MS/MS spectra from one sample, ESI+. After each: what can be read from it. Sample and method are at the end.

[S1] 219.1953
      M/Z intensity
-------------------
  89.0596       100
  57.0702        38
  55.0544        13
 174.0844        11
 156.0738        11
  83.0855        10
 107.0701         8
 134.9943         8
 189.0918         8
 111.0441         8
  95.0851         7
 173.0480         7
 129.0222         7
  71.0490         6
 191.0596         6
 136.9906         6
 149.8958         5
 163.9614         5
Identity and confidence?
C12H27O3+; most likely C12H26O3 as [M+H]+. No structure assigned. Class: Organooxygen compounds. It comes off at 9.6 min.
Peak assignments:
  55.0544 = C4H7+
  57.0702 = C4H9+
  71.0490 = C4H7O+
  83.0855 = C6H11+
  95.0851 = C7H11+
  107.0701 = C4H11O3+

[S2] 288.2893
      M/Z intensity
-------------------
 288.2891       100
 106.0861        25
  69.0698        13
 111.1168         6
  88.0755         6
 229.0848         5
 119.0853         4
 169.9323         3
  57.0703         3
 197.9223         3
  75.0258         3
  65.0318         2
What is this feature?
Ion formula C17H38NO2+; adduct and structure open. It comes off at 9.7 min.
Peak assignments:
  57.0703 = C4H9+
  69.0698 = C5H9+
  88.0755 = C4H10NO+
  106.0861 = C4H12NO2+
  111.1168 = C8H15+
  288.2891 = C17H38NO2+ precursor
Structure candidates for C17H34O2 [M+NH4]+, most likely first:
  30% Methyl hexadecanoate, CCCCCCCCCCCCCCCC(=O)OC
  12% FA 17:0, CCCCCCCCCCCCCCCCC(=O)O
  58% not listed

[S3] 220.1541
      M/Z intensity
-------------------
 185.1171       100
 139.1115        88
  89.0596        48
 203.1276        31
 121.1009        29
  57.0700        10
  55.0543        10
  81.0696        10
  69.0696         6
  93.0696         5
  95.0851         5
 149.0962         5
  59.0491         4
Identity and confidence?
C10H22NO4+; most likely C10H18O4 as [M+NH4]+. No structure assigned. It comes off at 9.8 min.
Peak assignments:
  55.0543 = C4H7+
  57.0700 = C4H9+
  69.0696 = C5H9+
  81.0696 = C6H9+
  89.0596 = C4H9O2+
  93.0696 = C7H9+
  95.0851 = C7H11+
  121.1009 = C9H13+ loss of CH9NO4
  139.1115 = C9H15O+ loss of CH7NO3
  149.0962 = C10H13O+ loss of H9NO3
  185.1171 = C10H17O3+ loss of H2O + NH3
  203.1276 = C10H19O4+ loss of NH3
Structure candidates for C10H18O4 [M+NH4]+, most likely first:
  10% Sebacic acid, O=C(O)CCCCCCCCC(=O)O
  90% not listed

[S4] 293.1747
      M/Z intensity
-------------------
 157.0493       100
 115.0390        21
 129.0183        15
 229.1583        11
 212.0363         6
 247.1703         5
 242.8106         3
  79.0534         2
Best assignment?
Ion formula C17H25O4+; adduct and structure open. It comes off at 9.8 min.
Peak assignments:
  115.0390 = C5H7O3+
  129.0183 = C5H5O4+
  157.0493 = C7H9O4+
  229.1583 = C16H21O+ loss of CH2O2 + H2O
  247.1703 = C16H23O2+ loss of CH2O2

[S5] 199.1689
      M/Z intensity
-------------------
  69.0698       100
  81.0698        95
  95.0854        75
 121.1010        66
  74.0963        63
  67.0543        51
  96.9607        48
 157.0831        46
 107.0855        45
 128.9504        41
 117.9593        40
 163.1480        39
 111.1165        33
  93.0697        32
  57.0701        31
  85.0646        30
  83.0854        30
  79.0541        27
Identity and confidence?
C12H23O2+; most likely C12H22O2 as [M+H]+. No structure assigned. It comes off at 9.9 min.
Peak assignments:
  57.0701 = C4H9+
  67.0543 = C5H7+
  69.0698 = C5H9+
  79.0541 = C6H7+
  81.0698 = C6H9+
  83.0854 = C6H11+
  85.0646 = C5H9O+
  93.0697 = C7H9+
  95.0854 = C7H11+
  107.0855 = C8H11+ loss of C4H12O2
  111.1165 = C8H15+ loss of C4H8O2
  121.1010 = C9H13+ loss of C3H10O2
  163.1480 = C12H19+ loss of 2 H2O

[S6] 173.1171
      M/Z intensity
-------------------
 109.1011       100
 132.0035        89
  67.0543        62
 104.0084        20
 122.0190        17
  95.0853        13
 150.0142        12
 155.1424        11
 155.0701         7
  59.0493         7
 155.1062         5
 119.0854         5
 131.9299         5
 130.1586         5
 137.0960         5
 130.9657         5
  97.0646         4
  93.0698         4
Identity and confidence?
C9H17O3+; most likely C9H16O3 as [M+H]+. No structure assigned. It comes off at 10.0 min.
Peak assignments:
  59.0493 = C3H7O+
  67.0543 = C5H7+
  95.0853 = C7H11+ loss of C2H6O3
  97.0646 = C6H9O+ loss of C3H8O2
  109.1011 = C8H13+ loss of CH2O2 + H2O
  119.0854 = C9H11+ loss of 3 H2O
  137.0960 = C9H13O+ loss of 2 H2O
  155.1062 = C9H15O2+ loss of H2O

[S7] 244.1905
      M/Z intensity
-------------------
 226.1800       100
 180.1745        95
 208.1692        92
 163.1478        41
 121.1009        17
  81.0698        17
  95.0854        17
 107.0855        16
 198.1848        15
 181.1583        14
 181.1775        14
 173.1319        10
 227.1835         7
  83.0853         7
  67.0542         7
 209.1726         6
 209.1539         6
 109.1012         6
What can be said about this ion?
C13H26NO3+; most likely C13H25NO3 as [M+H]+. No structure assigned. Class: Fatty Acyls. It comes off at 10.0 min.
Peak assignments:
  67.0542 = C5H7+
  81.0698 = C6H9+
  83.0853 = C6H11+
  95.0854 = C7H11+
  107.0855 = C8H11+
  109.1012 = C8H13+
  121.1009 = C9H13+
  163.1478 = C12H19+ loss of CH7NO3
  173.1319 = C13H17+ loss of H9NO3
  180.1745 = C12H22N+ loss of CH2O2 + H2O
  181.1583 = C12H21O+ loss of CH5NO2
  198.1848 = C12H24NO+ loss of CH2O2
  208.1692 = C13H22NO+ loss of 2 H2O
  209.1539 = C13H21O2+ loss of H2O + NH3
  226.1800 = C13H24NO2+ loss of H2O
Structure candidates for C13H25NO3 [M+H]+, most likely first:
  21% 13-amino-13-oxotridecanoic acid, NC(=O)CCCCCCCCCCCC(=O)O (in silico)
  79% not listed

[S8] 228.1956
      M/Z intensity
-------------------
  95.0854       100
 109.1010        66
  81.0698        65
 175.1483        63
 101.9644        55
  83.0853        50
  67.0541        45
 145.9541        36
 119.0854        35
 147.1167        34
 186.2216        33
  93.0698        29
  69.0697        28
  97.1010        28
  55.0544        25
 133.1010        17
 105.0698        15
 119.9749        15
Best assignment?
Ion formula C13H26NO2+; adduct and structure open. It comes off at 10.2 min.
Peak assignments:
  55.0544 = C4H7+
  67.0541 = C5H7+
  69.0697 = C5H9+
  81.0698 = C6H9+
  83.0853 = C6H11+
  93.0698 = C7H9+
  95.0854 = C7H11+
  97.1010 = C7H13+
  105.0698 = C8H9+
  109.1010 = C8H13+
  119.0854 = C9H11+
  133.1010 = C10H13+ loss of C3H13NO2
  147.1167 = C11H15+ loss of C2H11NO2
  175.1483 = C13H19+ loss of 2 H2O + NH3

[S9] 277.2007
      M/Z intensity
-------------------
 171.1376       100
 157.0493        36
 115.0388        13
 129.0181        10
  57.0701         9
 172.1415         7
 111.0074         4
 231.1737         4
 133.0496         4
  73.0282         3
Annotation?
C14H29O5+; most likely C14H28O5 as [M+H]+. No structure assigned. Class: Fatty Acyls. It comes off at 10.2 min.
Peak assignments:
  57.0701 = C4H9+
  115.0388 = C5H7O3+
  171.1376 = C10H19O2+
Structure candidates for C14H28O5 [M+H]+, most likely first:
  46% 2-[2-(2-hydroxyethoxy)ethoxy]ethyl octanoate, CCCCCCCC(=O)OCCOCCOCCO
  54% not listed

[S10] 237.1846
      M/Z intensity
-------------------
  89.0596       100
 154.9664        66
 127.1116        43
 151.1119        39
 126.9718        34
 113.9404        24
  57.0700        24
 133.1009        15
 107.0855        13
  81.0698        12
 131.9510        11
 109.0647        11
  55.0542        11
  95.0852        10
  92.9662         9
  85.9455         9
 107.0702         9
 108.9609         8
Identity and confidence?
C15H25O2+; most likely C15H24O2 as [M+H]+. No structure assigned. It comes off at 10.2 min.
Peak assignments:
  55.0542 = C4H7+
  57.0700 = C4H9+
  81.0698 = C6H9+
  95.0852 = C7H11+
  107.0855 = C8H11+
  109.0647 = C7H9O+
  127.1116 = C8H15O+
  133.1009 = C10H13+
  151.1119 = C10H15O+ loss of C5H10O

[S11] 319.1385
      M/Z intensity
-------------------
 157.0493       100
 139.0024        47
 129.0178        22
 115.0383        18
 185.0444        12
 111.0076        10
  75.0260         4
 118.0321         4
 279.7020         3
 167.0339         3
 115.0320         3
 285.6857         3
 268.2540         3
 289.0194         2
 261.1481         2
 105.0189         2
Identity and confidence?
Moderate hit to Acetyltriethyl citrate, CCOC(=O)CC(CC(=O)OCC)(OC(C)=O)C(=O)OCC; C14H22O8 as [M+H]+. The formula is firmer than the structure. Compound class: Organic acids and derivatives / Carboxylic acids and derivatives. It comes off at 10.3 min.
Peak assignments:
  115.0383 = C5H7O3+
  129.0178 = C5H5O4+
  157.0493 = C7H9O4+
  167.0339 = C8H7O4+
  185.0444 = C8H9O5+

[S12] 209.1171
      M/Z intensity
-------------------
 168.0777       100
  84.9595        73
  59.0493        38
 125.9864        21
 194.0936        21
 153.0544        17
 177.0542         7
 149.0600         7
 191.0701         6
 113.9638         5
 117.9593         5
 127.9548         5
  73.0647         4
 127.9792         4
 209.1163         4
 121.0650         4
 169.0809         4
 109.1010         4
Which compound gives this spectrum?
C12H17O3+; most likely C12H16O3 as [M+H]+. No structure assigned. Class: Phenol ethers. It comes off at 10.4 min.
Peak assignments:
  59.0493 = C3H7O+
  73.0647 = C4H9O+
  149.0600 = C9H9O2+ loss of C3H8O
  153.0544 = C8H9O3+ loss of C4H8
  168.0777 = C9H12O3+•
  194.0936 = C11H14O3+•
  209.1163 = C12H17O3+ precursor
Structure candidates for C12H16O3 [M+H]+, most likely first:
  50% Elemicin, C=CCc1cc(OC)c(OC)c(OC)c1
  22% gamma-Asarone, C=CCc1cc(OC)c(OC)cc1OC
  28% not listed

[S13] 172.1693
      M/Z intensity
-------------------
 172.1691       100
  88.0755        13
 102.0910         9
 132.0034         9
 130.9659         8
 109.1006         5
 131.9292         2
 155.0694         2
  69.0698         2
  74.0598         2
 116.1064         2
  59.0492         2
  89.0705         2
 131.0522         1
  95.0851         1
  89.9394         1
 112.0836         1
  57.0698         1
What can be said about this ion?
C10H22NO+; most likely C10H21NO as [M+H]+. No structure assigned. It comes off at 10.4 min.
Peak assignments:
  57.0698 = C4H9+
  59.0492 = C3H7O+
  69.0698 = C5H9+
  74.0598 = C3H8NO+ loss of C7H14
  88.0755 = C4H10NO+ loss of C6H12
  95.0851 = C7H11+ loss of C3H11NO
  102.0910 = C5H12NO+ loss of C5H10
  109.1006 = C8H13+ loss of C2H9NO
  116.1064 = C6H14NO+ loss of C4H8
  172.1691 = C10H22NO+ precursor
Structure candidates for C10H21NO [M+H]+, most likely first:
  23% Decanamide, CCCCCCCCCC(N)=O
  77% not listed

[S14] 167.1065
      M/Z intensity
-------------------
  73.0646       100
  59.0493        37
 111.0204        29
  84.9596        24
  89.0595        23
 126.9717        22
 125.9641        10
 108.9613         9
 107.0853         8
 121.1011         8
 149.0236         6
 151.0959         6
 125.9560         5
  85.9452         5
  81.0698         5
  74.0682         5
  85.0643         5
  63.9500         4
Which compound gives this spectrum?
Ion formula C10H15O2+; adduct and structure open. It comes off at 10.7 min.
Peak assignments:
  59.0493 = C3H7O+
  73.0646 = C4H9O+ loss of C6H6O
  81.0698 = C6H9+ loss of C4H6O2
  85.0643 = C5H9O+ loss of C5H6O
  107.0853 = C8H11+ loss of C2H4O2
  121.1011 = C9H13+ loss of CH2O2

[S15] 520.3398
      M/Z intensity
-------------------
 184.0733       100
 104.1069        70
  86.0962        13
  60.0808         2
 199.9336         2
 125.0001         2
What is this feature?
lysophosphatidylcholine; LPC 18:2; C26H50NO7P; [M+H]+. It comes off at 10.9 min.
Peak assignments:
  86.0962 = C5H12N+
  104.1069 = C5H14NO+
  184.0733 = C5H15NO4P+

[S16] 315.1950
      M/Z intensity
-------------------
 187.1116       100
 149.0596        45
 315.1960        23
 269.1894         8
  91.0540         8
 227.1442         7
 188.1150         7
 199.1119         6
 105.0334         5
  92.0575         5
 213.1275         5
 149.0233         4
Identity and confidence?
Formula C20H26O3, ion [M+H]+. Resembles 1,4a-dimethyl-9-oxo-7-propan-2-yl-3,4,10,10a-tetrahydro-2H-phenanthrene-1-carboxylic acid (CC(C)c1ccc2c(c1)C(=O)CC1C(C)(C(=O)O)CCCC21C) but not peak for peak; possibly an isomer. Belongs to Lipids and lipid-like molecules > Prenol lipids. It comes off at 10.9 min.
Peak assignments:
  187.1116 = C13H15O+
  199.1119 = C14H15O+
  213.1275 = C15H17O+
  227.1442 = C16H19O+ loss of C4H8O2
  269.1894 = C19H25O+ loss of CH2O2
  315.1960 = C20H27O3+ precursor

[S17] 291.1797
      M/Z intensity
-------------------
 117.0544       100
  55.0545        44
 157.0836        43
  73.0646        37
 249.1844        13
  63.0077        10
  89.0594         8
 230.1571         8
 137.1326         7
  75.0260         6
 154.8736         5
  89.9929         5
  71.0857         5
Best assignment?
C14H27O6+; most likely C14H26O6 as [M+H]+. No structure assigned. It comes off at 10.9 min.
Peak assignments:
  55.0545 = C4H7+
  63.0077 = CH3O3+
  71.0857 = C5H11+
  73.0646 = C4H9O+
  89.0594 = C4H9O2+
  117.0544 = C5H9O3+
  137.1326 = C10H17+
Structure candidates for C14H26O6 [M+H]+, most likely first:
  8% CC(OC(=O)OC(C)(C)C)C(C)OC(=O)OC(C)(C)C
  4% CC(C)COC(=O)OC(C)C(C)OC(=O)OCC(C)C
  4% butan-2-yl 3-butan-2-yloxycarbonyloxybutan-2-yl carbonate, CCC(C)OC(=O)OC(C)C(C)OC(=O)OC(C)CC
  84% not listed

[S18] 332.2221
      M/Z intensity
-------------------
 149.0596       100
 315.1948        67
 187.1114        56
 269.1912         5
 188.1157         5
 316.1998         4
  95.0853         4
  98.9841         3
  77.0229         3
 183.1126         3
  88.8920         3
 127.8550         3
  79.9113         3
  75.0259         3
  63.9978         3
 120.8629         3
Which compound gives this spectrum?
Ion formula C20H30NO3+; adduct and structure open. Class: Prenol lipids. It comes off at 10.9 min.
Peak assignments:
  149.0596 = C9H9O2+
  187.1114 = C13H15O+
  269.1912 = C19H25O+ loss of CH5NO2
  315.1948 = C20H27O3+ loss of NH3

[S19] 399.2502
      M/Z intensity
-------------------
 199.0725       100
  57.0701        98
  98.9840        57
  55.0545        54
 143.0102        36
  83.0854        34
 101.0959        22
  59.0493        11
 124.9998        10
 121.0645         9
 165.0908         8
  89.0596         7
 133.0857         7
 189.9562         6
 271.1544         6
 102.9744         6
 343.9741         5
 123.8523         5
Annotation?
C18H39O7P, seen as [M+H]+. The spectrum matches Tri(butoxyethyl)phosphate, CCCCOCCOP(=O)(OCCOCCCC)OCCOCCCC (MSI level 2). Compound class: Organic phosphoric acids and derivatives. It comes off at 11.0 min.
Peak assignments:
  55.0545 = C4H7+
  57.0701 = C4H9+
  59.0493 = C3H7O+
  83.0854 = C6H11+
  89.0596 = C4H9O2+
  98.9840 = H4O4P+
  101.0959 = C6H13O+
  124.9998 = C2H6O4P+
  143.0102 = C2H8O5P+
  199.0725 = C6H16O5P+

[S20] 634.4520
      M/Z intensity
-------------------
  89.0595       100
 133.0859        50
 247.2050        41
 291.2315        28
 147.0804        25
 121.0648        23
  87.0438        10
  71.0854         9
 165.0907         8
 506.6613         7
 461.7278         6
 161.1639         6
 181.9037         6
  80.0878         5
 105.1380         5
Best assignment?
Level 3: C33H60O10 | [M+NH4]+ | Nonoxynol-9 or isomer | CCCCCCCCCc1ccc(OCCOCCOCCOCCOCCOCCOCCOCCOCCO)cc1. Compound class: Benzenoids / Phenol ethers. It comes off at 11.1 min.
Peak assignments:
  71.0854 = C5H11+
  87.0438 = C4H7O2+
  89.0595 = C4H9O2+
  121.0648 = C8H9O+
  133.0859 = C6H13O3+
  147.0804 = C10H11O+
  165.0907 = C10H13O2+
  247.2050 = C17H27O+
  291.2315 = C19H31O2+

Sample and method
Listed for the study as a whole: Aspergillaceae sp., Meruliaceae sp.
Acquired on: Q Exactive Plus
Run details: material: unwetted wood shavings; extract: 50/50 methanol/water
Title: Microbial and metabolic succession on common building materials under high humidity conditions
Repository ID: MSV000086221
